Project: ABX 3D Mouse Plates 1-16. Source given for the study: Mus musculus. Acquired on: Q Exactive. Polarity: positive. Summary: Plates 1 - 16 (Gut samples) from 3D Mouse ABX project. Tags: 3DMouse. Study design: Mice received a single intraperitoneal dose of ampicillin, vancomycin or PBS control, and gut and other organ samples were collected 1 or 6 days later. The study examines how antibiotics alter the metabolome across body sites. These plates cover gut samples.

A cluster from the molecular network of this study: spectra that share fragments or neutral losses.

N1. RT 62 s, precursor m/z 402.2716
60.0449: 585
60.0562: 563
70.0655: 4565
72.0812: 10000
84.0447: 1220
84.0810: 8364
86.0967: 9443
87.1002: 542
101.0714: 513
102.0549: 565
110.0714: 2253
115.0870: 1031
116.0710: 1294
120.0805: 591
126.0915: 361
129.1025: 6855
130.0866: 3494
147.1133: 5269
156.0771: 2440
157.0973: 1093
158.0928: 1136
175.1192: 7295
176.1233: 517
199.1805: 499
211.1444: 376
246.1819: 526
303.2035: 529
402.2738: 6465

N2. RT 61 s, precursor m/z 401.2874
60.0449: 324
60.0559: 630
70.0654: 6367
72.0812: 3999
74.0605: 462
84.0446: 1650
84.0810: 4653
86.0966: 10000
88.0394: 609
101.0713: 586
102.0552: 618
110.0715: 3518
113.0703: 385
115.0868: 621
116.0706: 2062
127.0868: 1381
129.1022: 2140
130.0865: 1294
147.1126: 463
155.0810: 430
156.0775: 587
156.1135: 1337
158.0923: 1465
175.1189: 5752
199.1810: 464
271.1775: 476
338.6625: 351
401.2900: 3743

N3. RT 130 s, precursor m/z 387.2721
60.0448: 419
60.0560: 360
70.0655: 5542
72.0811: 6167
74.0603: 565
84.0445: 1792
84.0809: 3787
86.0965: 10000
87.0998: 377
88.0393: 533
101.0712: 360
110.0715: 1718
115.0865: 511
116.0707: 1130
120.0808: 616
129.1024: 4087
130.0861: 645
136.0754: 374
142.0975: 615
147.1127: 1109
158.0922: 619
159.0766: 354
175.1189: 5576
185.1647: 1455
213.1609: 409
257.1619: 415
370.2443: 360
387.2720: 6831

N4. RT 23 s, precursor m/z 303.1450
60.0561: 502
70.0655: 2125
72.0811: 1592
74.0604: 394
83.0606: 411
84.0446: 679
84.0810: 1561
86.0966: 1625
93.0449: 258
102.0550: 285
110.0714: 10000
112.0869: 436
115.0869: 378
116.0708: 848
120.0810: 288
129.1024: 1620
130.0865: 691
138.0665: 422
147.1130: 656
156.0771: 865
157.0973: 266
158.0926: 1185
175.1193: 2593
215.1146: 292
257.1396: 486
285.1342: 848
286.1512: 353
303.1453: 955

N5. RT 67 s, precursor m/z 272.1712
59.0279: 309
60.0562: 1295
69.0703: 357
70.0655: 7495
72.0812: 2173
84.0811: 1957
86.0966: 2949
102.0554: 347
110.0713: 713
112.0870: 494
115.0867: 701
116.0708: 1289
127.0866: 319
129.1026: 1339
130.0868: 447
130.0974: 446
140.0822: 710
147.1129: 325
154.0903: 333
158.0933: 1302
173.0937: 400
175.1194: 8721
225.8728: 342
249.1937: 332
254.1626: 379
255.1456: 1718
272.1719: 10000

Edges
N2 = N3 +CH2 (14.0153)
N1 = N2 +O -HN (0.9842)
N2 = N5 +C7H15NO (129.1162)
N2 = N4 +C3H18N2O (98.1425)

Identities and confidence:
N2: Level 3: C18H36N6O4 | [M+H]+ | leucylisoleucylarginine or isomer | CCC(C)C(NC(=O)C(N)CC(C)C)C(=O)NC(CCCN=C(N)N)C(=O)O. Class: Organic Polymers / Polypeptides.
N3: Level 3: related to the [M+H]+ ion of leucylisoleucylarginine, CCC(C)C(NC(=O)C(N)CC(C)C)C(=O)NC(CCCN=C(N)N)C(=O)O, with -CH2 (-14.0157 Da). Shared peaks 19, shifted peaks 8. Ion C17H35N6O4+, neutral C17H34N6O4. Probably one CH2 fewer (demethylated form or lower homolog); the site is not known. The scaffold is a hypothesis.
N1: Tentative composition C18H36N5O5+.
N5: Level 3: related to the [M+H]+ ion of isoleucylarginine, CCC(C)C(N)C(=O)NC(CCCN=C(N)N)C(=O)O, with -CH4 (-16.0313 Da). (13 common, 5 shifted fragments) Likely C11H21N5O3, observed as [M+H]+. The formula is firmer than the structure.
N4: Likely formula C15H18N4O3 ([M+H]+, ion C15H19N4O3+). Class: Carboxylic acids and derivatives.
